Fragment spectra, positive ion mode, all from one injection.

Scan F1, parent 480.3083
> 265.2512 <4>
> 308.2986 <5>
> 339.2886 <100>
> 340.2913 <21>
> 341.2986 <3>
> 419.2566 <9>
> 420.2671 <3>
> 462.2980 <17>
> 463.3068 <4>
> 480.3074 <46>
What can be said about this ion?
LPE 18:1, C23H46NO7P, [M+H]+; lysophosphatidylethanolamine by its class-specific fragments. It comes off at 4.4 min.
Fragment ions: 480.3074 C23H47NO7P+ precursor; 462.2980 C23H45NO6P+; 339.2886 C21H39O3+; 265.2512 C18H33O+

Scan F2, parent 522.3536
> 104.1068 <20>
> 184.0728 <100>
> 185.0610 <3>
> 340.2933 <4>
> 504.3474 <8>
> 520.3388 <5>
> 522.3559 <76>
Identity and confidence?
lysophosphatidylcholine; LPC 18:1; C26H52NO7P; [M+H]+. It comes off at 4.4 min.
Fragment ions: 522.3559 C26H53NO7P+ precursor; 184.0728 C5H15NO4P+; 104.1068 C5H14NO+

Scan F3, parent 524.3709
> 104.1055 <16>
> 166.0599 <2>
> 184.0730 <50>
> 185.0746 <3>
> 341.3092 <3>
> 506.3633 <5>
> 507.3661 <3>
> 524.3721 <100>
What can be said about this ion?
lysophosphatidylcholine; LPC 18:0; C26H54NO7P; [M+H]+. The spectrum gives chain length, not branching or attachment site. It comes off at 4.7 min.
Fragment ions: 524.3721 C26H55NO7P+ precursor; 184.0730 C5H15NO4P+

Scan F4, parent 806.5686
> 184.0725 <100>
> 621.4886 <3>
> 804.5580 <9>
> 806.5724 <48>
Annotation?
C46H81NO8P+; most likely C46H80NO8P as [M+H]+. No structure assigned. Estimated probability 0.91. It comes off at 5.0 min.
Fragment ions: 806.5724 C46H81NO8P+ precursor; 184.0725 C5H15NO4P+

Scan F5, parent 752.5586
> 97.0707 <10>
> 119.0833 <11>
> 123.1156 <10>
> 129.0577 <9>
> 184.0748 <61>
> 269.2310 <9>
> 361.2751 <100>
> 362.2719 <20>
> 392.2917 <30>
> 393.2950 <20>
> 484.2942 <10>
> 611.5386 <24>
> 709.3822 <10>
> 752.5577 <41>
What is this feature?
Ion formula C43H79NO7P+; adduct and structure open. Estimated probability 0.99. It comes off at 5.6 min.
Fragment ions: 752.5577 C43H79NO7P+ precursor; 611.5386 C41H71O3+; 392.2917 C20H43NO4P+; 361.2751 C26H35N+•; 184.0748 C12H10NO+; 123.1156 C9H15+

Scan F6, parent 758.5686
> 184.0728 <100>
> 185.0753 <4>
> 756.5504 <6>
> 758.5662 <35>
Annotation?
[M+H]+ of PC 34:2, C42H80NO8P (rule-based lipid annotation). It comes off at 5.6 min.
Fragment ions: 758.5662 C42H81NO8P+ precursor; 184.0728 C5H15NO4P+

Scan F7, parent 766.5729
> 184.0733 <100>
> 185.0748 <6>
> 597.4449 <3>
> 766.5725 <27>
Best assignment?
ether phosphatidylcholine; PC O-36:5; C44H80NO7P; [M+H]+. It comes off at 5.9 min.
Fragment ions: 766.5725 C44H81NO7P+ precursor; 184.0733 C5H15NO4P+

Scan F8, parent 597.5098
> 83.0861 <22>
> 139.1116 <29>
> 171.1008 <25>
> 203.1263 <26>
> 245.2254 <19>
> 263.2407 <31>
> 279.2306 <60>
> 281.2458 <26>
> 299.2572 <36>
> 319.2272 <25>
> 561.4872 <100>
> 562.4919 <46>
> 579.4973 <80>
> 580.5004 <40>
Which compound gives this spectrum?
Best ion formula, uncertain: C36H69O6+. Estimated probability 0.73. It comes off at 6.0 min.
Fragment ions: 579.4973 C36H67O5+; 561.4872 C36H65O4+; 319.2272 C20H31O3+; 299.2572 C18H35O3+; 281.2458 C18H33O2+; 279.2306 C18H31O2+; 245.2254 C18H29+; 203.1263 C10H19O4+; 171.1008 C9H15O3+; 139.1116 C9H15O+; 83.0861 C6H11+

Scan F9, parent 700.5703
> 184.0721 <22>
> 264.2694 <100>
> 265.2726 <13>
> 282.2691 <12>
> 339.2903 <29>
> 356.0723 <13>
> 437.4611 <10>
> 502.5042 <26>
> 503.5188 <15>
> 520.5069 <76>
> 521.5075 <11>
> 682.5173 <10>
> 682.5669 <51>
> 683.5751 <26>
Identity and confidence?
Fragments are those of a hexosylceramide. Mass fits HexCer 18:1;O2/16:0, C40H77NO8, as [M+H]+. It comes off at 6.4 min.
Fragment ions: 520.5069 C34H66NO2+; 503.5188 C35H67O+; 339.2903 C24H37N+•

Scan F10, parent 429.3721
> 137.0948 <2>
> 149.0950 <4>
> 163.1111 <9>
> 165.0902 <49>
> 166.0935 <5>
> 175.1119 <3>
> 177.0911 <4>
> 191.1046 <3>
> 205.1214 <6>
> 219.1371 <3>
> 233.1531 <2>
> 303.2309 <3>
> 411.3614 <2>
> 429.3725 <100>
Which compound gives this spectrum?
Ion formula C29H49O2+; adduct and structure open. Likely class: Prenol lipids. Estimated probability 0.98. It comes off at 6.5 min.
Fragment ions: 429.3725 C29H49O2+ precursor; 411.3614 C29H47O+; 303.2309 C20H31O2+; 233.1531 C15H21O2+; 219.1371 C14H19O2+; 205.1214 C13H17O2+; 177.0911 C11H13O2+; 175.1119 C12H15O+; 165.0902 C10H13O2+; 163.1111 C11H15O+; 149.0950 C10H13O+; 137.0948 C9H13O+

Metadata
Organism: Homo sapiens
Acquired on: maXis
Title: DrugMetabolism
